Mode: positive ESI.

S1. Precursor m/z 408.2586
{"mz": [67.055,69.070,81.070,85.065,93.070,95.086,98.976,99.081,107.086,109.101,116.986,119.086,133.101,135.117,147.117,175.148,193.159,213.078,270.095,298.090,340.101,390.137], "y": [10,8,7,10,14,12,12,100,12,18,8,15,33,24,7,9,90,8,9,12,8,30], "label": ["C5H7+","C5H9+","C6H9+","C5H9O+","C7H9+","C7H11+","","C6H11O+","C8H11+","C8H13+","","C9H11+","C10H13+","C10H15+","C11H15+","C13H19+","C13H21O+","","","","",""]}
Annotation: Ion C19H38NO8+, likely [M+NH4]+ of C19H34O8; structure open. (p = 0.94). Energy setting: 27.5.

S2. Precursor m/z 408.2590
{"mz": [67.055,69.071,81.071,85.029,93.070,95.086,97.065,105.070,107.086,109.101,119.086,121.101,123.117,133.101,135.117,149.133,167.070,175.148,193.159,211.169,246.113,247.094], "y": [8,9,13,13,13,14,9,11,13,20,17,9,11,28,23,9,10,40,47,100,9,33], "label": ["C5H7+","C5H9+","C6H9+","C4H5O2+","C7H9+","C7H11+","C6H9O+","C8H9+","C8H11+","C8H13+","C9H11+","C9H13+","C9H15+","C10H13+","C10H15+","C11H17+","","C13H19+","C13H21O+","C13H23O2+","",""]}
Annotation: Level 3: related to the [M+NH4]+ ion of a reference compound, CC(=O)CCC1=C(C)C(OC2OC(CO)C(O)C(O)C2O)C(O)CC1(C)C, with +H2 (+2.0157 Da). (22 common, 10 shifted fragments) Likely C19H34O8, observed as [M+NH4]+. The formula is firmer than the structure. Energy setting: 27.5.

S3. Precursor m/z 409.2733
{"mz": [67.055,79.055,81.070,91.055,93.070,95.050,95.086,105.070,107.086,109.101,119.086,121.101,131.085,133.101,145.101,147.117,151.075,157.101,165.091,175.112,221.153,409.273], "y": [26,27,44,43,56,52,53,100,49,29,76,27,27,34,44,38,71,31,32,26,83,84], "label": ["C5H7+","C6H7+","C6H9+","C7H7+","C7H9+","C6H7O+","C7H11+","C8H9+","C8H11+","C8H13+","C9H11+","C9H13+","C10H11+","C10H13+","C11H13+","C11H15+","C9H11O2+","C12H13+","C10H13O2+","C12H15O+","C14H21O2+","C27H37O3+ (precursor)"]}
Annotation: Ion formula C27H37O3+; adduct and structure open. (p = 0.99). Energy setting: 27.5.

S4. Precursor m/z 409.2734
{"mz": [67.055,79.055,81.070,91.055,93.070,95.050,95.086,105.070,107.086,109.102,119.086,121.101,131.085,133.101,135.117,145.101,147.117,159.117,177.164,205.158,221.153,409.273], "y": [28,28,59,36,58,36,95,100,67,40,82,55,23,44,24,50,52,29,24,28,57,58], "label": ["C5H7+","C6H7+","C6H9+","C7H7+","C7H9+","C6H7O+","C7H11+","C8H9+","C8H11+","C8H13+","C9H11+","C9H13+","C10H11+","C10H13+","C10H15+","C11H13+","C11H15+","C12H15+","C13H21+","C14H21O+","C14H21O2+","C27H37O3+ (precursor)"]}
Annotation: Ion formula C27H37O3+; adduct and structure open. (p = 0.99). Energy setting: 27.5.

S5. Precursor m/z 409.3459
{"mz": [67.055,69.071,79.055,81.070,93.070,95.086,105.070,107.086,109.101,119.086,121.101,133.101,135.117,145.101,149.132,163.148,175.148,177.164,187.148,203.179,205.159,409.346], "y": [21,19,24,35,37,84,26,100,40,35,56,32,23,20,28,21,32,49,22,65,93,74], "label": ["C5H7+","C5H9+","C6H7+","C6H9+","C7H9+","C7H11+","C8H9+","C8H11+","C8H13+","C9H11+","C9H13+","C10H13+","C10H15+","C11H13+","C11H17+","C12H19+","C13H19+","C13H21+","C14H19+","C15H23+","C14H21O+","C29H45O+ (precursor)"]}
Annotation: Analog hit: Dipterocarpol | CC(C)=CCCC(C)(O)C1CCC2(C)C1CCC1C3(C)CCC(=O)C(C)(C)C3CCC12C | [M+H-H2O]+ | delta -16.0313 | -CH4. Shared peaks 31, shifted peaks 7. Ion formula C29H45O+. Treat the relationship as a lead only. Energy setting: 27.5.

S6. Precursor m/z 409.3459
{"mz": [81.070,93.070,95.086,105.070,107.086,109.101,119.086,121.101,133.101,135.117,145.101,147.117,149.132,159.117,163.148,175.148,177.163,189.164,203.179,205.158,215.179,409.346], "y": [33,33,60,35,58,37,39,45,28,30,22,23,32,20,19,30,25,19,22,19,22,100], "label": ["C6H9+","C7H9+","C7H11+","C8H9+","C8H11+","C8H13+","C9H11+","C9H13+","C10H13+","C10H15+","C11H13+","C11H15+","C11H17+","C12H15+","C12H19+","C13H19+","C13H21+","C14H21+","C15H23+","C14H21O+","C16H23+","C29H45O+ (precursor)"]}
Annotation: Ion formula C29H45O+; adduct and structure open. (p = 1.00). Energy setting: 27.5.

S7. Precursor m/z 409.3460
{"mz": [69.071,81.070,93.070,95.086,105.070,107.086,109.101,119.086,121.101,133.101,135.117,145.101,147.117,149.132,163.148,175.148,177.164,187.148,189.164,203.179,205.158,409.346], "y": [19,32,36,63,30,63,32,34,56,29,24,16,23,33,29,30,47,18,17,100,73,91], "label": ["C5H9+","C6H9+","C7H9+","C7H11+","C8H9+","C8H11+","C8H13+","C9H11+","C9H13+","C10H13+","C10H15+","C11H13+","C11H15+","C11H17+","C12H19+","C13H19+","C13H21+","C14H19+","C14H21+","C15H23+","C14H21O+","C29H45O+ (precursor)"]}
Annotation: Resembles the [M+H-H2O]+ spectrum of Katonic acid (CC1(C(=O)O)CCC2(C)CCC3(C)C(=CCC4C5(C)CCC(O)C(C)(C)C5CCC43C)C2C1, m/z 439.3571); the precursor differs by -CH2O. 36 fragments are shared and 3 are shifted. Ion formula C29H45O+. The scaffold is a hypothesis. Energy setting: 27.5.

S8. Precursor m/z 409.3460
{"mz": [67.055,79.055,81.070,93.070,95.086,105.070,107.086,109.101,119.086,121.101,133.101,135.117,145.101,149.132,175.148,177.164,187.148,203.179,205.159,295.242,313.252,409.346], "y": [20,20,24,32,81,24,100,37,31,57,29,27,19,23,31,47,18,50,98,18,23,61], "label": ["C5H7+","C6H7+","C6H9+","C7H9+","C7H11+","C8H9+","C8H11+","C8H13+","C9H11+","C9H13+","C10H13+","C10H15+","C11H13+","C11H17+","C13H19+","C13H21+","C14H19+","C15H23+","C14H21O+","","","C29H45O+ (precursor)"]}
Annotation: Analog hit: Dipterocarpol | CC(C)=CCCC(C)(O)C1CCC2(C)C1CCC1C3(C)CCC(=O)C(C)(C)C3CCC12C | [M+H-H2O]+ | delta -16.0313 | -CH4. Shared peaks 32, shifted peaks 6. That gives C29H45O+. The link is tentative. Energy setting: 27.5.

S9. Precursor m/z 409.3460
{"mz": [81.070,93.070,95.086,105.070,107.086,109.101,119.086,121.101,133.101,135.117,145.101,147.117,149.132,159.117,163.148,175.148,177.164,187.148,203.179,205.159,215.179,409.346], "y": [30,30,56,30,52,32,36,36,23,27,21,18,36,18,26,27,20,17,28,17,27,100], "label": ["C6H9+","C7H9+","C7H11+","C8H9+","C8H11+","C8H13+","C9H11+","C9H13+","C10H13+","C10H15+","C11H13+","C11H15+","C11H17+","C12H15+","C12H19+","C13H19+","C13H21+","C14H19+","C15H23+","C14H21O+","C16H23+","C29H45O+ (precursor)"]}
Annotation: Ion formula C29H45O+; adduct and structure open. (p = 1.00). Energy setting: 27.5.

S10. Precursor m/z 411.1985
{"mz": [69.034,69.071,81.070,85.029,91.054,105.070,107.086,121.101,133.101,135.080,149.132,163.039,203.053,231.136,249.149,411.199], "y": [1,1,1,1,1,1,1,1,1,1,1,1,5,1,1,100], "label": ["C4H5O+","C5H9+","C6H9+","C4H5O2+","C7H7+","C8H9+","C8H11+","C9H13+","C10H13+","C9H11O+","C11H17+","C9H7O3+","C6H12NaO6+","C13H20NaO2+","C15H21O3+","C19H32NaO8+ (precursor)"]}
Annotation: Ion C19H32NaO8+, likely [M+Na]+ of C19H32O8; structure open. (p = 0.97). Energy setting: 27.5.
Ranked candidates for C19H32O8 [M+Na]+: 0.06 CC1=C(C=CC(C)O)C(C)(C)CC(OC2OC(CO)C(O)C(O)C2O)C1O | 0.05 Rehmaionoside C, CC(=O)C=CC1(O)C(C)(C)CCCC1(C)OC1OC(CO)C(O)C(O)C1O | 0.03 CC(=O)CCC1=C(C)C(OC2OC(CO)C(O)C(O)C2O)C(O)CC1(C)C | 0.86 something else

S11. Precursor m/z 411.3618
{"mz": [81.070,93.070,95.086,105.070,107.086,109.101,119.086,121.101,133.101,135.117,147.117,149.132,159.117,161.133,163.148,175.148,189.163,191.180,203.179,215.180,393.352,411.363], "y": [43,30,73,23,52,43,43,41,32,36,20,26,19,26,33,32,36,24,39,24,47,100], "label": ["C6H9+","C7H9+","C7H11+","C8H9+","C8H11+","C8H13+","C9H11+","C9H13+","C10H13+","C10H15+","C11H15+","C11H17+","C12H15+","C12H17+","C12H19+","C13H19+","C14H21+","C14H23+","C15H23+","C16H23+","C29H45+ loss of H2O","C29H47O+ (precursor)"]}
Annotation: Ion formula C29H47O+; adduct and structure open. Class: Prenol lipids. (p = 1.00). Energy setting: 27.5.

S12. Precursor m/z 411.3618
{"mz": [69.071,81.071,93.070,95.086,105.070,107.086,109.101,119.086,121.101,123.117,133.101,135.117,147.117,149.132,163.148,175.148,177.164,189.164,191.179,203.179,231.211,411.362], "y": [21,44,40,85,23,64,36,31,50,17,24,27,19,41,67,22,31,31,21,42,22,100], "label": ["C5H9+","C6H9+","C7H9+","C7H11+","C8H9+","C8H11+","C8H13+","C9H11+","C9H13+","C9H15+","C10H13+","C10H15+","C11H15+","C11H17+","C12H19+","C13H19+","C13H21+","C14H21+","C14H23+","C15H23+","C17H27+","C29H47O+ (precursor)"]}
Annotation: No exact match. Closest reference: Katonic acid methyl ester, COC(=O)C1(C)CCC2(C)CCC3(C)C(=CCC4C5(C)CCC(O)C(C)(C)C5CCC43C)C2C1 ([M+H-H2O]+ 453.3727), shifted by -42.0106 (-C2H2O). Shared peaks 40, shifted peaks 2. That gives C29H47O+. Energy setting: 27.5.
